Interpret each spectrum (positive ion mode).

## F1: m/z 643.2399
73.028:6 80.015:5 99.993:5 167.070:30[C9H11O3+] 181.050:98[C9H9O4+] 191.070:100[C11H11O3+] 193.051:8 203.211:6 207.067:8 219.101:11[C13H15O3+] 225.076:22[C11H13O5+] 233.081:13[C13H13O4+] 257.978:6 263.091:25[C14H15O5+] 357.134:11[C20H21O6+] 385.130:18[C21H21O7+] 417.153:20[C22H25O8+] 640.162:7
ID: Level 3: C33H38O13 | [M+H]+ | HDPP-syringaresinol or isomer | COc1cc(C(=O)C(CO)Oc2c(OC)cc(C3OCC4C(c5cc(OC)c(O)c(OC)c5)OCC34)cc2OC)cc(OC)c1O. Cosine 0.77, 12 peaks. RT = 5.1 min

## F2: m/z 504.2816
81.071:16[C6H9+] 85.029:17[C4H5O2+] 95.086:21[C7H11+] 97.029:12[C5H5O2+] 105.019:25[C3H5O4+] 105.071:12[C8H9+] 107.086:11[C8H11+] 109.102:14[C8H13+] 119.086:33[C9H11+] 123.117:13[C9H15+] 127.039:32[C6H7O3+] 133.101:18[C10H13+] 145.049:20[C6H9O4+] 147.117:38[C11H15+] 203.180:100[C15H23+] 221.190:20[C15H25O+] 284.097:12[C9H18NO9+] 334.896:13
ID: Ion C24H42NO10+, likely [M+NH4]+ of C24H38O10; structure open. Likely class: Prenol lipids. (p = 0.98). RT = 5.4 min

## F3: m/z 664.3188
85.029:21[C4H5O2+] 95.086:11[C7H11+] 97.029:10[C5H5O2+] 105.019:9[C3H5O4+] 107.086:7[C8H11+] 109.029:10[C6H5O2+] 127.039:28[C6H7O3+] 145.050:14[C6H9O4+] 145.101:21[C11H13+] 147.117:13[C11H15+] 159.029:9[C6H7O5+] 159.117:20[C12H15+] 161.133:28[C12H17+] 173.133:10[C13H17+] 201.164:100[C15H21+] 203.179:16[C15H23+] 219.174:36[C15H23O+] 231.050:11[C9H11O7+]
ID: Ion C30H50NO15+, likely [M+NH4]+ of C30H46O15; structure open. Likely class: Prenol lipids. (p = 0.96). RT = 5.1 min

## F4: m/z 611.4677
67.055:12[C5H7+] 81.071:21[C6H9+] 95.086:19[C7H11+] 109.102:16[C8H13+] 121.101:16[C9H13+] 133.101:12[C10H13+] 135.117:12[C10H15+] 147.117:13[C11H15+] 159.117:15[C12H15+] 161.133:22[C12H17+] 173.133:15[C13H17+] 175.149:13[C13H19+] 241.195:18 257.190:13[C18H25O+] 259.206:34[C18H27O+] 333.243:16[C21H33O3+] 335.258:30[C21H35O3+] 611.468:100[C39H63O5+ precursor]
ID: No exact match. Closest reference: DG 36:6 ([M+H]+ 613.4827), shifted by -2.0157 (-H2). Ion C39H63O5+, neutral C39H62O5. Treat the relationship as a lead only. RT = 7.9 min

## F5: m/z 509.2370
82.911:2 287.038:5[C9H12NaO9+] 289.053:7[C9H14NaO9+] 334.911:2 334.951:6 337.274:7[C21H37O3+ (loss of C3HNaO7)] 447.235:13[C23H36NaO7+ (loss of CH2O3)] 465.246:10[C23H38NaO8+ (loss of CO2)] 491.225:50[C24H36NaO9+ (loss of H2O)] 491.294:3 509.236:100[C24H38NaO10+ precursor]
ID: Ion C24H38NaO10+, likely [M+Na]+ of C24H38O10; structure open. (p = 0.93). RT = 5.7 min

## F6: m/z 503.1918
85.029:16[C4H5O2+] 97.029:5[C5H5O2+] 127.039:6[C6H7O3+] 137.060:100[C8H9O2+] 161.060:18[C10H9O2+] 163.075:13[C10H11O2+] 175.076:59[C11H11O2+] 187.075:11[C12H11O2+] 199.076:17[C13H11O2+] 251.107:9[C17H15O2+] 259.075:5[C18H11O2+] 263.107:6[C18H15O2+] 279.102:16[C18H15O3+] 291.102:24[C19H15O3+] 292.110:7 295.132:4[C19H19O3+] 311.128:34[C19H19O4+ (loss of C7H12O6)] 323.128:44[C20H19O4+ (loss of C6H12O6)]
ID: Composition C26H31O10+; not identified further. (p = 1.00). RT = 4.7 min

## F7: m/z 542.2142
110.097:5[C7H12N+] 138.092:11[C8H12NO+] 166.086:100[C9H12NO2+] 266.264:5 283.110:7 313.117:5[C17H17N2O4+] 327.098:24[C17H15N2O5+] 339.097:25[C18H15N2O5+] 341.113:4[C18H17N2O5+] 359.123:42[C18H19N2O6+ (loss of C9H13NO3)] 371.123:26[C19H19N2O6+ (loss of C8H13NO3)] 446.171:17[C25H24N3O5+ (loss of C2H8O4)] 464.182:57[C25H26N3O6+ (loss of C2H6O3)] 466.199:13[C25H28N3O6+ (loss of C2H4O3)] 474.168:5[C26H24N3O6+ (loss of CH8O3)] 492.177:91[C26H26N3O7+ (loss of CH6O2)] 506.192:8[C27H28N3O7+ (loss of 2 H2O)] 524.203:40[C27H30N3O8+ (loss of H2O)]
ID: Ion C27H32N3O9+, likely [M+H]+ of C27H31N3O9; structure open. (p = 0.97). RT = 4.7 min

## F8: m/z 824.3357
149.060:8[C9H9O2+] 167.071:7[C9H11O3+] 177.055:10[C10H9O3+] 181.050:18[C9H9O4+] 181.086:15[C10H13O3+] 191.070:38[C11H11O3+] 209.081:100[C11H13O4+] 263.091:12[C14H15O5+] 282.277:5 334.796:15 334.836:8 353.000:4[C10H9O14+] 357.133:7[C20H21O6+] 381.065:5[C13H17O13+] 385.129:10[C21H21O7+] 417.155:12[C22H25O8+] 512.958:5 529.133:5[C26H25O12+]
ID: Ion C39H54NO18+, likely [M+NH4]+ of C39H50O18; structure open. Likely class: Lignan glycosides. (p = 0.95). RT = 5.1 min.
Possible structures for C39H50O18 [M+NH4]+ (probability): COc1cc(C2OCC3C(c4cc(OC)c(OC(CO)C(O)c5cc(OC)c(OC6OC(CO)C(O)C(O)C6O)c(OC)c5)c(OC)c4)OCC23)cc(OC)c1O, p=9%; COc1cc(C(O)C(CO)Oc2c(OC)cc(C3OCC4C(c5cc(OC)c(OC6OC(CO)C(O)C(O)C6O)c(OC)c5)OCC34)cc2OC)cc(OC)c1O, p=7%; none of these, p=84%

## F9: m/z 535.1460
55.055:3 83.050:17[C5H7O+] 85.029:4 97.029:55[C5H5O2+] 115.039:6[C5H7O3+] 123.081:4[C8H11O+] 133.065:3 151.076:14[C9H11O2+] 175.060:7[C7H11O5+] 179.071:12[C10H11O3+] 197.081:9[C10H13O4+] 215.092:4 303.050:100[C15H11O7+] 345.061:23[C17H13O8+ (loss of C8H14O5)] 381.062:4 399.071:7[C20H15O9+ (loss of C5H12O4)]
ID: Ion C25H27O13+, likely [M+H]+ of C25H26O13; structure open. Likely class: Flavonoids. (p = 0.98). RT = 5.4 min

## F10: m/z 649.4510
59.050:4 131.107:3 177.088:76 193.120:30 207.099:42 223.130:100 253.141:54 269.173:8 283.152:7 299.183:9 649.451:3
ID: Not annotated. RT = 7.4 min

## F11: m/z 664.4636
57.071:36[C4H9+] 87.045:21[C4H7O2+] 89.060:100[C4H9O2+] 121.065:12[C8H9O+] 131.071:10[C6H11O3+] 133.086:89[C6H13O3+] 147.081:8[C10H11O+] 165.091:18[C10H13O2+] 177.112:30[C8H17O4+] 191.106:5[C12H15O2+] 209.117:7[C12H17O3+] 221.139:5[C10H21O5+] 233.190:31 259.205:5 277.216:55[C18H29O2+] 309.280:5 321.243:10[C20H33O3+] 647.437:13[C34H63O11+ (loss of NH3)]
ID: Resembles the [M+NH4]+ spectrum of Nonoxynol-9 (CCCCCCCCCc1ccc(OCCOCCOCCOCCOCCOCCOCCOCCOCCO)cc1, m/z 634.4525); the precursor differs by +CH2O. Ion C34H66NO11+, neutral C34H62O11. The scaffold is a hypothesis. RT = 8.1 min

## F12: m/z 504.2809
105.019:5[C3H5O4+] 127.039:5[C6H7O3+] 133.101:3 145.049:4 147.117:49[C11H15+] 149.133:30[C11H17+] 203.180:100[C15H23+] 221.190:12[C15H25O+]
ID: Ion C24H42NO10+, likely [M+NH4]+ of C24H38O10; structure open. Likely class: Prenol lipids. (p = 0.95). RT = 6.0 min

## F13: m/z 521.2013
82.922:3 103.055:4[C8H7+] 131.049:100[C9H7O+] 137.060:5[C8H9O2+] 161.060:15[C10H9O2+] 163.075:58[C10H11O2+] 334.977:7
ID: Composition C26H33O11+; not identified further. (p = 1.00). RT = 6.0 min

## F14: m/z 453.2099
391.209:37[C20H32NaO6+ (loss of CH2O3)] 407.204:50[C20H32NaO7+ (loss of CH2O2)] 435.199:68[C21H32NaO8+ (loss of H2O)] 453.210:100[C21H34NaO9+ precursor]
ID: Ion C21H34NaO9+, likely [M+Na]+ of C21H34O9; structure open. (p = 0.96). RT = 4.8 min

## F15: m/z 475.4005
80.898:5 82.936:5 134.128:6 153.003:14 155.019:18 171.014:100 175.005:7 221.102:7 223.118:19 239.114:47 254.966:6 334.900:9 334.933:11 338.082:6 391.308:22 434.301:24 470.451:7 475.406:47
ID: Unknown. RT = 7.5 min

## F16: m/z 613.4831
67.055:8[C5H7+] 81.071:17[C6H9+] 95.086:16[C7H11+] 109.102:13[C8H13+] 121.101:10[C9H13+] 133.101:7[C10H13+] 135.117:10[C10H15+] 147.117:9[C11H15+] 161.132:9[C12H17+] 163.149:9[C12H19+] 175.148:7[C13H19+] 259.206:14[C18H27O+] 261.221:16[C18H29O+] 335.258:17[C21H35O3+] 337.273:13[C21H37O3+] 521.435:12[C36H57O2+ (loss of C3H8O3)] 595.472:13[C39H63O4+ (loss of H2O)] 613.483:100[C39H65O5+ precursor]
ID: Ion C39H65O5+, likely [M+H]+ of C39H64O5; structure open. Likely class: Glycerolipids. (p = 0.98). RT = 7.9 min

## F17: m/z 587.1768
85.029:5[C4H5O2+] 109.029:3 127.039:6[C6H7O3+] 261.092:11[C18H13O2+] 277.086:7[C18H13O3+] 289.086:24[C19H13O3+] 290.094:5 306.090:5 309.112:25[C19H17O4+] 321.112:100[C20H17O4+] 334.814:4 339.123:4
ID: Composition C29H31O13+; not identified further. (p = 0.98). RT = 5.1 min

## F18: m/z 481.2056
245.063:6[C8H14NaO7+] 289.053:100[C9H14NaO9+ (loss of C13H20O)] 437.215:14[C21H34NaO8+ (loss of CO2)] 463.194:20[C22H32NaO9+ (loss of H2O)] 481.205:90[C22H34NaO10+ precursor]
ID: Ion C22H34NaO10+, likely [M+Na]+ of C22H34O10; structure open. (p = 0.99). RT = 4.9 min.
Possible structures for C22H34O10 [M+Na]+ (probability): CC1=CC(O)CC(C)(C)C1C=CC(C)OC1OC(COC(=O)CC(=O)O)C(O)C(O)C1O (in silico), p=10%; CC1=C(C=CC(C)O)C(C)(C)CC(OC2OC(COC(=O)CC(=O)O)C(O)C(O)C2O)C1 (in silico), p=4%; none of these, p=86%

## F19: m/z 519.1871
85.029:14[C4H5O2+] 137.060:75[C8H9O2+] 161.060:17[C10H9O2+] 163.075:16[C10H11O2+] 165.055:17[C9H9O3+] 191.070:19[C11H11O3+] 217.086:22[C13H13O3+] 261.091:11[C18H13O2+] 277.085:17[C18H13O3+] 289.086:35 291.101:13[C19H15O3+] 307.096:96[C19H15O4+] 309.112:29[C19H17O4+] 321.112:100[C20H17O4+ (loss of C6H14O7)] 323.127:22[C20H19O4+ (loss of C6H12O7)] 327.123:88[C19H19O5+ (loss of C7H12O6)] 339.123:87[C20H19O5+ (loss of C6H12O6)] 357.133:41[C20H21O6+ (loss of C6H10O5)]
ID: Composition C26H31O11+; not identified further. (p = 0.98). RT = 5.1 min

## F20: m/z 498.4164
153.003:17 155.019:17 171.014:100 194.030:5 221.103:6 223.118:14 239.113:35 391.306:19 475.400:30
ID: Not annotated. RT = 7.8 min

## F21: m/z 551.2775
98.985:100[H4O4P+] 135.081:9[C9H11O+] 155.047:26[C4H12O4P+] 161.096:16[C11H13O+] 173.096:11[C12H13O+] 191.107:88[C12H15O2+] 211.109:15[C8H20O4P+]
ID: Composition C29H44O8P+; not identified further. (p = 0.91). RT = 8.1 min

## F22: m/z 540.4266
102.092:4[C5H12NO+] 123.117:23[C9H15+] 283.263:13[C18H35O2+] 300.290:3 340.321:100[C21H42NO2+] 366.337:3 540.427:61[C31H58NO6+ precursor]
ID: Composition C31H58NO6+; not identified further. Likely class: Fatty Acyls. (p = 0.99). RT = 7.6 min

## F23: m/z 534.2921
57.034:3 71.050:17[C4H7O+] 85.029:32[C4H5O2+] 129.055:24[C6H9O3+] 133.101:29[C10H13+] 147.065:6[C6H11O4+] 173.133:35[C13H17+] 191.143:100[C13H19O+] 334.761:10 334.800:5 396.099:3 460.446:3 470.565:3 475.724:4
ID: Ion C25H44NO11+, likely [M+NH4]+ of C25H40O11; structure open. (p = 0.97). RT = 4.8 min

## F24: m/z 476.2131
57.034:18[C3H5O+] 61.029:9[C2H5O2+] 69.034:11[C4H5O+] 73.029:70[C3H5O2+] 85.029:37[C4H5O2+] 97.029:47[C5H5O2+] 115.039:69[C5H7O3+] 127.039:20[C6H7O3+] 133.050:18[C5H9O4+] 137.060:8 144.066:7 145.050:32[C6H9O4+] 150.076:5[C5H12NO4+] 162.076:5 163.060:6[C6H11O5+] 165.091:100[C10H13O2+] 180.087:7[C6H14NO5+] 241.071:6[C11H13O6+]
ID: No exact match. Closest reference: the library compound, CC(C)=CCc1cc(OC2OC(COC3OCC(O)(CO)C3O)C(O)C(O)C2O)ccc1O ([M+NH4]+ 490.2283), shifted by -14.0157 (-CH2). So [M+NH4]+ of C21H30O11. The link is tentative. RT = 4.8 min

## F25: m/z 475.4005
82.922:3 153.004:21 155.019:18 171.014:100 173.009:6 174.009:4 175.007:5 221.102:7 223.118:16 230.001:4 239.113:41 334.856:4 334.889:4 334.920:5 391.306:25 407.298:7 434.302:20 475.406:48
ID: Not annotated. RT = 7.6 min

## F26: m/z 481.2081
85.029:31[C4H5O2+] 97.029:14[C5H5O2+] 105.019:15[C3H5O4+] 109.029:29[C6H5O2+] 127.039:55[C6H7O3+] 131.086:12[C10H11+] 145.050:14[C6H9O4+] 145.101:24[C11H13+] 147.117:36[C11H15+] 159.029:15[C6H7O5+] 175.112:100[C12H15O+] 187.148:68[C14H19+] 189.164:11[C14H21+] 205.158:19[C14H21O+] 215.143:14[C15H19O+] 233.154:41[C15H21O2+] 334.896:17 481.208:25[C24H33O10+ precursor]
ID: Composition C24H33O10+; not identified further. (p = 0.93). RT = 5.5 min

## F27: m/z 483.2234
85.029:22[C4H5O2+] 99.044:6[C5H7O2+] 109.029:13[C6H5O2+] 127.039:28[C6H7O3+] 145.050:17[C6H9O4+] 145.101:7[C11H13+] 149.096:9[C10H13O+] 159.029:13[C6H7O5+] 161.096:13[C11H13O+] 161.132:7[C12H17+] 199.148:10[C15H19+] 201.164:7[C15H21+] 217.159:100[C15H21O+] 219.174:10[C15H23O+] 231.051:14[C9H11O7+] 311.258:8 334.814:15 483.223:24[C24H35O10+ precursor]
ID: Composition C24H35O10+; not identified further. (p = 0.99). RT = 5.0 min

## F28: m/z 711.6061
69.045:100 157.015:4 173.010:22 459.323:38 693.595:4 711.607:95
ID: Not annotated. RT = 7.9 min

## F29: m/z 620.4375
57.071:36[C4H9+] 87.045:16[C4H7O2+] 89.060:98[C4H9O2+] 121.065:14[C8H9O+] 131.070:12[C6H11O3+] 133.086:100[C6H13O3+] 147.081:8[C10H11O+] 165.091:24[C10H13O2+] 177.112:34[C8H17O4+] 191.107:8[C12H15O2+] 209.118:13[C12H17O3+] 221.139:7[C10H21O5+] 233.190:26[C16H25O+] 235.132:6 277.217:53[C18H29O2+] 321.242:10[C20H33O3+] 491.286:10[C24H43O10+ (loss of C8H19N)] 603.408:16[C32H59O10+ (loss of NH3)]
ID: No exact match. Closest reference: Nonoxynol-9, CCCCCCCCCc1ccc(OCCOCCOCCOCCOCCOCCOCCOCCOCCO)cc1 ([M+NH4]+ 634.4525), shifted by -14.0157 (-CH2). Formula C32H58O10, [M+NH4]+. Likely change: one CH2 fewer (demethylated form or lower homolog). The scaffold is a hypothesis. RT = 8.2 min

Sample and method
Organism: Arnoglossum plantagineum
Instrument: Orbitrap Fusion
Material: stem
Setting: botanical garden, adult live plants
Dataset: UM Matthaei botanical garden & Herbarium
